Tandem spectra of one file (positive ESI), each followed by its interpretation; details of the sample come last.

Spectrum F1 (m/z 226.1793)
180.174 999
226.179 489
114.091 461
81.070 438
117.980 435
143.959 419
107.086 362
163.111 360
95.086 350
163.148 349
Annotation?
Composition C13H24NO2+; not identified further. RT = 503 s.
Assigned peaks: 226.179 C13H24NO2+ precursor | 180.174 C12H22N+ loss of CH2O2 | 163.148 C12H19+ loss of CH5NO2 | 163.111 C11H15O+ loss of C2H9NO | 114.091 C6H12NO+ loss of C7H12O | 107.086 C8H11+ loss of C5H13NO2 | 95.086 C7H11+ loss of C6H13NO2 | 81.070 C6H9+ loss of C7H15NO2

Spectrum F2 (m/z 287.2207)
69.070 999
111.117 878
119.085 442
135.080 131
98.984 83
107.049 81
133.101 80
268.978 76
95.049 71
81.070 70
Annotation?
Best structure, with high confidence: 2,2,4-Trimethyl-1,3-pentadienol diisobutyrate, CC(C)C(=O)OCC(C)(C)C(OC(=O)C(C)C)C(C)C (C16H30O4, [M+H]+). Likely class: Carboxylic acids and derivatives. RT = 495 s.
Chance of each structure for C16H30O4 [M+H]+: 2,2,4-Trimethyl-1,3-pentadienol diisobutyrate, CC(C)C(=O)OCC(C)(C)C(OC(=O)C(C)C)C(C)C 92% | other 8%
Assigned peaks: 135.080 C9H11O+ loss of C7H20O3 | 133.101 C10H13+ loss of C6H18O4 | 119.085 C9H11+ loss of C7H20O4 | 111.117 C8H15+ loss of C8H16O4 | 107.049 C7H7O+ loss of C9H24O3 | 95.049 C6H7O+ loss of C10H24O3 | 81.070 C6H9+ | 69.070 C5H9+

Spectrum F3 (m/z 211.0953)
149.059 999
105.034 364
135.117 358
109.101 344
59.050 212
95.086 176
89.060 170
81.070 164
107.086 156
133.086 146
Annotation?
C11H15O4+; most likely C11H14O4 as [M+H]+. No structure assigned. Likely class: Benzene and substituted derivatives. RT = 492 s.
Chance of each structure for C11H14O4 [M+H]+: 2-(2-Hydroxyethoxy)ethyl benzoate, O=C(OCCOCCO)c1ccccc1 44% | other 56%
Assigned peaks: 149.059 C9H9O2+ loss of C2H6O2 | 109.101 C8H13+ loss of C3H2O4 | 107.086 C8H11+ loss of C3H4O4 | 105.034 C7H5O+ loss of C4H10O3 | 95.086 C7H11+ loss of C4H4O4 | 89.060 C4H9O2+ loss of C7H6O2 | 81.070 C6H9+ loss of C5H6O4 | 59.050 C3H7O+ loss of C8H8O3

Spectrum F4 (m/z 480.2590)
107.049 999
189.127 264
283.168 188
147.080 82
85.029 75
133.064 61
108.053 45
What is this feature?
Level 2: 2-[1,7-bis(4-hydroxyphenyl)heptan-3-yloxy]-6-(hydroxymethyl)oxane-3,4,5-triol | C25H34O8 | [M+NH4]+ | OCC1OC(OC(CCCCc2ccc(O)cc2)CCc2ccc(O)cc2)C(O)C(O)C1O A positional isomer or stereoisomer could give the same spectrum. (Phenylpropanoids and polyketides / Diarylheptanoids). RT = 482 s.
Assigned peaks: 283.168 C19H23O2+ loss of C6H15NO6 | 189.127 C13H17O+ | 147.080 C10H11O+ | 133.064 C9H9O+ | 107.049 C7H7O+ | 85.029 C4H5O2+

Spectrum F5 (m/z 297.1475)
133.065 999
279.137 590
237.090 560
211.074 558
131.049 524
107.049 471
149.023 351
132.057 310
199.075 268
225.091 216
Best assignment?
Composition C19H21O3+; not identified further. RT = 484 s.
Assigned peaks: 279.137 C19H19O2+ loss of H2O | 237.090 C16H13O2+ loss of C3H8O | 225.091 C15H13O2+ loss of C4H8O | 211.074 C14H11O2+ loss of C5H10O | 199.075 C13H11O2+ loss of C6H10O | 149.023 C8H5O3+ loss of C11H16 | 133.065 C9H9O+ loss of C10H12O2 | 132.057 C9H8O+• | 131.049 C9H7O+ loss of C10H14O2 | 107.049 C7H7O+ loss of C12H14O2

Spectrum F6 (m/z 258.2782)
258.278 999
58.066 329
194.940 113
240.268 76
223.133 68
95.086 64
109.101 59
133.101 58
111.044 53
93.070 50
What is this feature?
Composition C16H36NO+; not identified further. RT = 497 s.
Assigned peaks: 258.278 C16H36NO+ precursor | 240.268 C16H34N+ loss of H2O | 109.101 C8H13+ loss of C8H23NO | 95.086 C7H11+ loss of C9H25NO | 58.066 C3H8N+

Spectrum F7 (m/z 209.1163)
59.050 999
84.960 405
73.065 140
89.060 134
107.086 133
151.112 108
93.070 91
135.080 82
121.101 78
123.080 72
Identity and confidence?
C12H17O3+; most likely C12H16O3 as [M+H]+. No structure assigned. RT = 501 s.
Assigned peaks: 151.112 C10H15O+ loss of C2H2O2 | 135.080 C9H11O+ loss of C3H6O2 | 123.080 C8H11O+ loss of C4H6O2 | 121.101 C9H13+ loss of C3H4O3 | 107.086 C8H11+ loss of C4H6O3 | 93.070 C7H9+ loss of C5H8O3 | 73.065 C4H9O+ loss of C8H8O2 | 59.050 C3H7O+ loss of C9H10O2

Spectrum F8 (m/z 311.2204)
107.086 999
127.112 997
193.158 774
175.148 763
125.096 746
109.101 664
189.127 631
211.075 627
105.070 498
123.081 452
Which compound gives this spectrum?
Composition C18H31O4+; not identified further. RT = 487 s.
Assigned peaks: 193.158 C13H21O+ loss of C5H10O3 | 175.148 C13H19+ loss of C5H12O4 | 127.112 C8H15O+ loss of C10H16O3 | 125.096 C8H13O+ loss of C10H18O3 | 123.081 C8H11O+ loss of C10H20O3 | 109.101 C8H13+ | 107.086 C8H11+ | 105.070 C8H9+

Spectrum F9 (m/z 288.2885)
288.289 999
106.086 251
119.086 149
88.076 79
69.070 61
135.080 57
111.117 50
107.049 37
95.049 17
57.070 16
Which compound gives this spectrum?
Composition C17H38NO2+; not identified further. RT = 479 s.
Assigned peaks: 288.289 C17H38NO2+ precursor | 111.117 C8H15+ loss of C9H23NO2 | 106.086 C4H12NO2+ loss of C13H26 | 88.076 C4H10NO+ | 69.070 C5H9+ | 57.070 C4H9+

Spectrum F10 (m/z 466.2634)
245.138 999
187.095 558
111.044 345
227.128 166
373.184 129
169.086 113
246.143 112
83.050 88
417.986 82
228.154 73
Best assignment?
C21H40NO10+; most likely C21H36O10 as [M+NH4]+. No structure assigned. RT = 498 s.
Chance of each structure for C21H36O10 [M+NH4]+: CC(O)COC(=O)CCCCC(=O)OCC(C)OC(=O)CCCCC(=O)OCC(C)O (in silico) 6% | CC(COC(=O)CCCCC(=O)O)OCC(C)OCC(C)OC(=O)CCCCC(=O)O 4% | other 90%
Assigned peaks: 373.184 C18H29O8+ loss of C3H11NO2 | 245.138 C12H21O5+ | 227.128 C12H19O4+ | 187.095 C9H15O4+ | 169.086 C9H13O3+ | 111.044 C6H7O2+ | 83.050 C5H7O+

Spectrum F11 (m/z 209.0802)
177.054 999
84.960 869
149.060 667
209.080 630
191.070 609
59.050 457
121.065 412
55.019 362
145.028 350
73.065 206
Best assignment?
Composition C11H13O4+; not identified further. RT = 481 s.
Chance of each structure for C11H12O4 [M+H]+: Sinapaldehyde, COc1cc(C=CC=O)cc(OC)c1O 19% | Methyl ferulate, COC(=O)C=Cc1ccc(O)c(OC)c1 6% | other 75%
Assigned peaks: 209.080 C11H13O4+ precursor | 191.070 C11H11O3+ loss of H2O | 177.054 C10H9O3+ loss of CH4O | 149.060 C9H9O2+ loss of C2H4O2 | 145.028 C9H5O2+ loss of C2H8O2 | 121.065 C8H9O+ loss of C3H4O3 | 73.065 C4H9O+ loss of C7H4O3 | 59.050 C3H7O+ loss of C8H6O3 | 55.019 C3H3O+ loss of C8H10O3

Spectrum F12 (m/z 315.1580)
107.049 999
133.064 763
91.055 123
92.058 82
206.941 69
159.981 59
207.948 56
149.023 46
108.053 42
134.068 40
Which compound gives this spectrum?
Level 3: C19H22O4 | [M+H]+ | Platyphyllonol or isomer | O=C(CCc1ccc(O)cc1)CC(O)CCc1ccc(O)cc1. RT = 499 s.
Assigned peaks: 133.064 C9H9O+ loss of C10H14O3 | 107.049 C7H7O+

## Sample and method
Listed for the study as a whole: Bacteria, Fungi
Acquired on: Q Exactive Plus
Material: building material coupon swab
Setting: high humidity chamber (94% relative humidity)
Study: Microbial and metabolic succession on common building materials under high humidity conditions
